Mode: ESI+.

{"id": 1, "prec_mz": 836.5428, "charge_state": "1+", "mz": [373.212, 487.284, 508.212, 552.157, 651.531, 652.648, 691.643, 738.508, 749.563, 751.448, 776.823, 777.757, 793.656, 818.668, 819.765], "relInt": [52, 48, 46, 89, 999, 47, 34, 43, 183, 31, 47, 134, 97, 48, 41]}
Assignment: Level 3: PS 40:6 | C46H78NO10P | [M+H]+. Only the total of carbons and double bonds is known. Observed at 5068 s.
Peaks: 738.508 C41H73NO8P+ loss of C5H6O2; 373.212 C19H34O5P+

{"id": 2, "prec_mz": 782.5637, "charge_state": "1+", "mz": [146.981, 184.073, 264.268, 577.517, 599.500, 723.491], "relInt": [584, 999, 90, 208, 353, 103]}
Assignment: The ion is C42H82NNaO8P+. Likely class: Glycerophospholipids. Observed at 5101 s.
Peaks: 723.491 C39H73NaO8P+ loss of C3H9N; 264.268 C18H34N+; 146.981 C2H5NaO4P+

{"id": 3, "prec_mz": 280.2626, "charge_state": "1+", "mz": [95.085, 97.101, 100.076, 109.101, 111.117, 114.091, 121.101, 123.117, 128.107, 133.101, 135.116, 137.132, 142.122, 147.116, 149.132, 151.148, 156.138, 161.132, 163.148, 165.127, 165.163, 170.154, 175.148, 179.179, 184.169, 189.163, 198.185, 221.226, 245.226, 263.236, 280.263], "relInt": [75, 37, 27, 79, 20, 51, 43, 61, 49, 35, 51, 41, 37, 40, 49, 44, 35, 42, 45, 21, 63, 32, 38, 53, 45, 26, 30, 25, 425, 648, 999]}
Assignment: The ion is C18H34NO+. Likely class: Fatty Acyls. Observed at 5108 s.
Peaks: 280.263 C18H34NO+ (precursor); 263.236 C18H31O+ loss of NH3; 245.226 C18H29+ loss of H2O + NH3; 198.185 C12H24NO+ loss of C6H10; 184.169 C11H22NO+ loss of C7H12; 179.179 C13H23+; 170.154 C10H20NO+; 165.163 C12H21+; 163.148 C12H19+; 156.138 C9H18NO+; 151.148 C11H19+; 149.132 C11H17+; 147.116 C11H15+; 142.122 C8H16NO+; 137.132 C10H17+; 135.116 C10H15+; 133.101 C10H13+; 128.107 C7H14NO+; 123.117 C9H15+; 121.101 C9H13+; 114.091 C6H12NO+; 109.101 C8H13+; 100.076 C5H10NO+; 97.101 C7H13+; 95.085 C7H11+

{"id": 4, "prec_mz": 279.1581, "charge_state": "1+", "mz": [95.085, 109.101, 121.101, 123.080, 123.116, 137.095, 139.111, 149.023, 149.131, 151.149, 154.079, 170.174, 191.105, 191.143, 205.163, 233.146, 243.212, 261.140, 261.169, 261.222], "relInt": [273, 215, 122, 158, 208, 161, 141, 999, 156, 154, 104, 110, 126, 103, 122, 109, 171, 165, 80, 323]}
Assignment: Likely formula C16H22O4 ([M+H]+, ion C16H23O4+). Likely class: Benzene and substituted derivatives. Observed at 5109 s.
Peaks: 191.143 C13H19O+ loss of C3H4O3; 149.131 C11H17+; 149.023 C8H5O3+; 139.111 C9H15O+; 137.095 C9H13O+; 123.116 C9H15+; 123.080 C8H11O+; 121.101 C9H13+; 109.101 C8H13+; 95.085 C7H11+
Structure candidates for C16H22O4 [M+H]+, most likely first: Dibutyl phthalate, CCCCOC(=O)c1ccccc1C(=O)OCCCC 30%; Diisobutyl phthalate, CC(C)COC(=O)c1ccccc1C(=O)OCC(C)C 5%; other 65%

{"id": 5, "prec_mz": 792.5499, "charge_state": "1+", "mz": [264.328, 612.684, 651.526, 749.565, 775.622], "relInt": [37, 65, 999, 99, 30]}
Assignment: The ion is C45H79NO8P+. Observed at 5129 s.

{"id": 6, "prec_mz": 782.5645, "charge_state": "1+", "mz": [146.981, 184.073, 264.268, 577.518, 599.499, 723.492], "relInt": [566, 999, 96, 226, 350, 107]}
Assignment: The ion is C42H82NNaO8P+. Likely class: Glycerophospholipids. Observed at 5169 s.
Peaks: 723.492 C39H73NaO8P+ loss of C3H9N; 264.268 C18H34N+; 146.981 C2H5NaO4P+

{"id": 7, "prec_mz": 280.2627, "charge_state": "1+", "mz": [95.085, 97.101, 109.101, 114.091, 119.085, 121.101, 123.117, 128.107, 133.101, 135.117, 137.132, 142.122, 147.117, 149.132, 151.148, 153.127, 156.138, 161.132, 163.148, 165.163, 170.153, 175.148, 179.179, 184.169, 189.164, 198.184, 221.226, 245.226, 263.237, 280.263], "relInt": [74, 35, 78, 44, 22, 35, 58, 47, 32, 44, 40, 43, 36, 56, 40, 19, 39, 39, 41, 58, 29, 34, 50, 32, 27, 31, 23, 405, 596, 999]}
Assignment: The ion is C18H34NO+. Likely class: Fatty Acyls. Observed at 5174 s.
Peaks: 280.263 C18H34NO+ (precursor); 263.237 C18H31O+ loss of NH3; 245.226 C18H29+ loss of H2O + NH3; 198.184 C12H24NO+ loss of C6H10; 184.169 C11H22NO+ loss of C7H12; 179.179 C13H23+; 170.153 C10H20NO+; 165.163 C12H21+; 163.148 C12H19+; 156.138 C9H18NO+; 151.148 C11H19+; 149.132 C11H17+; 147.117 C11H15+; 142.122 C8H16NO+; 137.132 C10H17+; 135.117 C10H15+; 133.101 C10H13+; 128.107 C7H14NO+; 123.117 C9H15+; 121.101 C9H13+; 114.091 C6H12NO+; 109.101 C8H13+; 97.101 C7H13+; 95.085 C7H11+

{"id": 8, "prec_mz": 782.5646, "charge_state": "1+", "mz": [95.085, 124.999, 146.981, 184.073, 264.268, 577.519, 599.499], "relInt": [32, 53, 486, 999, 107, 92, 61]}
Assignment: The ion is C42H82NNaO8P+. Likely class: Glycerophospholipids. Observed at 5237 s.
Peaks: 577.519 C37H69O4+; 264.268 C18H34N+; 146.981 C2H5NaO4P+

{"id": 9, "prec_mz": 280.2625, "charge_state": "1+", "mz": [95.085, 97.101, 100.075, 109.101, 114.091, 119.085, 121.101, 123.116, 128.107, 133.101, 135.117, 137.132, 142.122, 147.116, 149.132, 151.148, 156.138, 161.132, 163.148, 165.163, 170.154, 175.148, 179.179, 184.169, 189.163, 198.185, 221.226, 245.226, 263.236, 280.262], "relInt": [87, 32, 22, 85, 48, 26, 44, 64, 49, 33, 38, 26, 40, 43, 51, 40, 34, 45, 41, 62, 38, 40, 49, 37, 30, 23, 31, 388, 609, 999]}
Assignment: The ion is C18H34NO+. Observed at 5241 s.
Peaks: 280.262 C18H34NO+ (precursor); 263.236 C18H31O+ loss of NH3; 245.226 C18H29+ loss of H2O + NH3; 221.226 C16H29+ loss of C2H5NO; 184.169 C11H22NO+ loss of C7H12; 179.179 C13H23+; 170.154 C10H20NO+; 165.163 C12H21+; 163.148 C12H19+; 156.138 C9H18NO+; 151.148 C11H19+; 149.132 C11H17+; 147.116 C11H15+; 142.122 C8H16NO+; 137.132 C10H17+; 135.117 C10H15+; 133.101 C10H13+; 128.107 C7H14NO+; 123.116 C9H15+; 121.101 C9H13+; 119.085 C9H11+; 114.091 C6H12NO+; 109.101 C8H13+; 97.101 C7H13+; 95.085 C7H11+

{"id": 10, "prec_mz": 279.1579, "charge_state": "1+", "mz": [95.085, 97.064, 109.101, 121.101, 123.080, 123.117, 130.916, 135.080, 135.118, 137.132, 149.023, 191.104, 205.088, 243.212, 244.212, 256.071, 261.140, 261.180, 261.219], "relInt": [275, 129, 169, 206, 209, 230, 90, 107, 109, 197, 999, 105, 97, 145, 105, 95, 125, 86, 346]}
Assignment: Likely formula C16H22O4 ([M+H]+, ion C16H23O4+). Likely class: Benzene and substituted derivatives. Observed at 5243 s.
Peaks: 149.023 C8H5O3+; 137.132 C10H17+; 135.080 C9H11O+; 123.117 C9H15+; 123.080 C8H11O+; 121.101 C9H13+; 109.101 C8H13+; 97.064 C6H9O+; 95.085 C7H11+
Structure candidates for C16H22O4 [M+H]+, most likely first: Dibutyl phthalate, CCCCOC(=O)c1ccccc1C(=O)OCCCC 30%; Diisobutyl phthalate, CC(C)COC(=O)c1ccccc1C(=O)OCC(C)C 5%; other 65%

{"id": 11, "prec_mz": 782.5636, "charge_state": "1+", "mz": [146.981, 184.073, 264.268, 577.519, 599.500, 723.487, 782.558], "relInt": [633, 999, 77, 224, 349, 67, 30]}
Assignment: The ion is C42H82NNaO8P+. Likely class: Glycerophospholipids. Observed at 5303 s.
Peaks: 782.558 C42H82NNaO8P+ (precursor); 577.519 C37H69O4+; 264.268 C18H34N+; 146.981 C2H5NaO4P+

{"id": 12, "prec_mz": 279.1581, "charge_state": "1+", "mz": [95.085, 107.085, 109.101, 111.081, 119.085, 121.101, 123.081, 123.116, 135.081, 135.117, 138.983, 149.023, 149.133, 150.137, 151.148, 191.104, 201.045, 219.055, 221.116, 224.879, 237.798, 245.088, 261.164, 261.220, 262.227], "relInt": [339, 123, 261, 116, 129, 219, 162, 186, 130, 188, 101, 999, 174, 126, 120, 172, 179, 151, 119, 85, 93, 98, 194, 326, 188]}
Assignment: Likely formula C16H22O4 ([M+H]+, ion C16H23O4+). Observed at 5308 s.
Peaks: 221.116 C13H17O3+ loss of C3H6O; 151.148 C11H19+; 149.133 C11H17+; 149.023 C8H5O3+; 135.117 C10H15+; 135.081 C9H11O+; 123.116 C9H15+; 123.081 C8H11O+; 121.101 C9H13+; 119.085 C9H11+; 111.081 C7H11O+; 109.101 C8H13+; 107.085 C8H11+; 95.085 C7H11+
Structure candidates for C16H22O4 [M+H]+, most likely first: Dibutyl phthalate, CCCCOC(=O)c1ccccc1C(=O)OCCCC 30%; Diisobutyl phthalate, CC(C)COC(=O)c1ccccc1C(=O)OCC(C)C 5%; other 65%

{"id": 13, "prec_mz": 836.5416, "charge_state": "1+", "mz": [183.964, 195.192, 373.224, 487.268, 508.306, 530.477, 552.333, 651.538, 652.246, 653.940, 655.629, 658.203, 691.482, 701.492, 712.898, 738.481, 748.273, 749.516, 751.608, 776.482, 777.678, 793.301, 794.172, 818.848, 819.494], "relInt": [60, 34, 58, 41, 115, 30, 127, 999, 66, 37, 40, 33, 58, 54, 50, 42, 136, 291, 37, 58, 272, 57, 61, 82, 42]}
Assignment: phosphatidylserine; PS 40:6; C46H78NO10P; [M+H]+. Observed at 5346 s.
Peaks: 776.482 C43H71NO9P+ loss of C3H8O; 691.482 C44H68O4P+; 183.964 C2H3NO7P+

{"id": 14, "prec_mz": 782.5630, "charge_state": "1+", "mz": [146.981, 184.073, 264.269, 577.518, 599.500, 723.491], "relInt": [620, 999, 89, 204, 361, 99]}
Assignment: The ion is C42H82NNaO8P+. Observed at 5380 s.
Peaks: 723.491 C39H73NaO8P+ loss of C3H9N; 264.269 C18H34N+; 146.981 C2H5NaO4P+

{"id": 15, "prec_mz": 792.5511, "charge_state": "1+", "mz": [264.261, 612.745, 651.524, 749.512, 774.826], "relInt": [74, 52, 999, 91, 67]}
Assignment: The ion is C45H79NO8P+. Likely class: Glycerophospholipids. Observed at 5400 s.
Peaks: 749.512 C43H74O8P+ loss of C2H5N

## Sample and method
Organism or sample type: Mus musculus
MS platform: LTQ Orbitrap Velos
Time: 6 days
Treatment: wild-type West Nile virus
Extract: MPLEx chloroform/methanol, lipid phase
Material: brain cortex
Strain: C57BL/6J
Method: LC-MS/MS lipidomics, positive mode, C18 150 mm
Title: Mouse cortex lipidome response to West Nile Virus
